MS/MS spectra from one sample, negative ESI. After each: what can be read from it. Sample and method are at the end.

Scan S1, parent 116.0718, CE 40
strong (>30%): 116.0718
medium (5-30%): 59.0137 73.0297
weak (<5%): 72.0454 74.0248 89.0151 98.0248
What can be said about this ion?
The ion is C5H10NO2-. Class: Carboxylic acids and derivatives. Retention time: 5.8 min.
Peaks:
59.0137 C2H3O2- (loss of C3H7N)
72.0454 C3H6NO- (loss of C2H4O)
73.0297 C3H5O2- (loss of C2H5N)
74.0248 C2H4NO2- (loss of C3H6)
116.0718 precursor

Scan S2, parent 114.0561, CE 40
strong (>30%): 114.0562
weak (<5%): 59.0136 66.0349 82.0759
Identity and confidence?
The ion is C5H8NO2-. Retention time: 6.6 min.
Peaks:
59.0136 C2H3O2- (loss of C3H5N)
66.0349 C4H4N- (loss of CH4O2)
114.0562 precursor

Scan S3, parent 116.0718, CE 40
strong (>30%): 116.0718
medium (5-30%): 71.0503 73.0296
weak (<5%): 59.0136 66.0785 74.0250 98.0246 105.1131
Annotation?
The ion is C5H10NO2-. Retention time: 6.4 min.
Peaks:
59.0136 C2H3O2- (loss of C3H7N)
71.0503 C4H7O- (loss of CH3NO)
73.0296 C3H5O2- (loss of C2H5N)
74.0250 C2H4NO2- (loss of C3H6)
116.0718 precursor

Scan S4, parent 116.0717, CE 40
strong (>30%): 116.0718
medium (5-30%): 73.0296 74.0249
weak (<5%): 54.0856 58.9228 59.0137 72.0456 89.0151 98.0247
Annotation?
The ion is C5H10NO2-. Retention time: 6.0 min.
Peaks:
59.0137 C2H3O2- (loss of C3H7N)
72.0456 C3H6NO- (loss of C2H4O)
73.0296 C3H5O2- (loss of C2H5N)
74.0249 C2H4NO2- (loss of C3H6)
116.0718 precursor

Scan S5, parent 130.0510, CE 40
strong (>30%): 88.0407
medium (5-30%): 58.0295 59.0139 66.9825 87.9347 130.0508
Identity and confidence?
The ion is C5H8NO3-. Retention time: 6.6 min.
Peaks:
58.0295 C2H4NO- (loss of C3H4O2)
59.0139 C2H3O2- (loss of C3H5NO)
88.0407 C3H6NO2- (loss of C2H2O)
130.0508 precursor

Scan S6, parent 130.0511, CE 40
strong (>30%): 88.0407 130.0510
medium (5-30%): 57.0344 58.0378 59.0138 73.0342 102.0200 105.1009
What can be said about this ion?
The ion is C5H8NO3-. Class: Carboxylic acids and derivatives. Retention time: 6.4 min.
Peaks:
57.0344 C3H5O- (loss of C2H3NO2)
59.0138 C2H3O2- (loss of C3H5NO)
88.0407 C3H6NO2- (loss of C2H2O)
102.0200 C3H4NO3- (loss of C2H4)
130.0510 precursor

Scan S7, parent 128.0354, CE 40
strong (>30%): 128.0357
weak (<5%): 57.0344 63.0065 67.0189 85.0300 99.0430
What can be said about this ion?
The ion is C5H6NO3-. Retention time: 6.7 min.
Peaks:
57.0344 C3H5O- (loss of C2HNO2)
67.0189 C4H3O- (loss of CH3NO2)
85.0300 C4H5O2- (loss of HNCO)
128.0357 precursor

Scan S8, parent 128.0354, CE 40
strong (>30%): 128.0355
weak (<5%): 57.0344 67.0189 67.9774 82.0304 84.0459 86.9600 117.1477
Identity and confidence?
The ion is C5H6NO3-. Retention time: 5.9 min.
Peaks:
57.0344 C3H5O- (loss of C2HNO2)
67.0189 C4H3O- (loss of CH3NO2)
82.0304 C4H4NO- (loss of CH2O2)
84.0459 C4H6NO- (loss of CO2)
128.0355 precursor

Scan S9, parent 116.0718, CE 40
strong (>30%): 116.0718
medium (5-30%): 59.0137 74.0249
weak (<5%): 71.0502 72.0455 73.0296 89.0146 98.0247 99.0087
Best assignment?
The ion is C5H10NO2-. Retention time: 6.6 min.
Peaks:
59.0137 C2H3O2- (loss of C3H7N)
71.0502 C4H7O- (loss of CH3NO)
72.0455 C3H6NO- (loss of C2H4O)
73.0296 C3H5O2- (loss of C2H5N)
74.0249 C2H4NO2- (loss of C3H6)
116.0718 precursor

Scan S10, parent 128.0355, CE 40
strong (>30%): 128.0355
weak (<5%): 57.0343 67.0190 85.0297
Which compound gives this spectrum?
The ion is C5H6NO3-. Retention time: 5.7 min.
Peaks:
57.0343 C3H5O- (loss of C2HNO2)
67.0190 C4H3O- (loss of CH3NO2)
85.0297 C4H5O2- (loss of HNCO)
128.0355 precursor

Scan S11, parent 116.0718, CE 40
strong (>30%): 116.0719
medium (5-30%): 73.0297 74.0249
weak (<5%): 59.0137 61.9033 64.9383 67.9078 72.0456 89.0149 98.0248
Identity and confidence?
The ion is C5H10NO2-. Retention time: 6.2 min.
Peaks:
59.0137 C2H3O2- (loss of C3H7N)
72.0456 C3H6NO- (loss of C2H4O)
73.0297 C3H5O2- (loss of C2H5N)
74.0249 C2H4NO2- (loss of C3H6)
116.0719 precursor

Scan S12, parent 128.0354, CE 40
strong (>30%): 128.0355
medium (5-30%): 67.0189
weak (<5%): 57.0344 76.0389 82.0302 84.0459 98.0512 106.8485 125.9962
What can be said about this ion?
The ion is C5H6NO3-. Retention time: 6.3 min.
Peaks:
57.0344 C3H5O- (loss of C2HNO2)
67.0189 C4H3O- (loss of CH3NO2)
82.0302 C4H4NO- (loss of CH2O2)
84.0459 C4H6NO- (loss of CO2)
128.0355 precursor

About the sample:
Organism or sample type: Mus musculus
Acquired on: Thermo Q Exactive Orbitrap
Treatment: vehicle (saline, oral gavage)
Time: 2 hours after treatment
Material: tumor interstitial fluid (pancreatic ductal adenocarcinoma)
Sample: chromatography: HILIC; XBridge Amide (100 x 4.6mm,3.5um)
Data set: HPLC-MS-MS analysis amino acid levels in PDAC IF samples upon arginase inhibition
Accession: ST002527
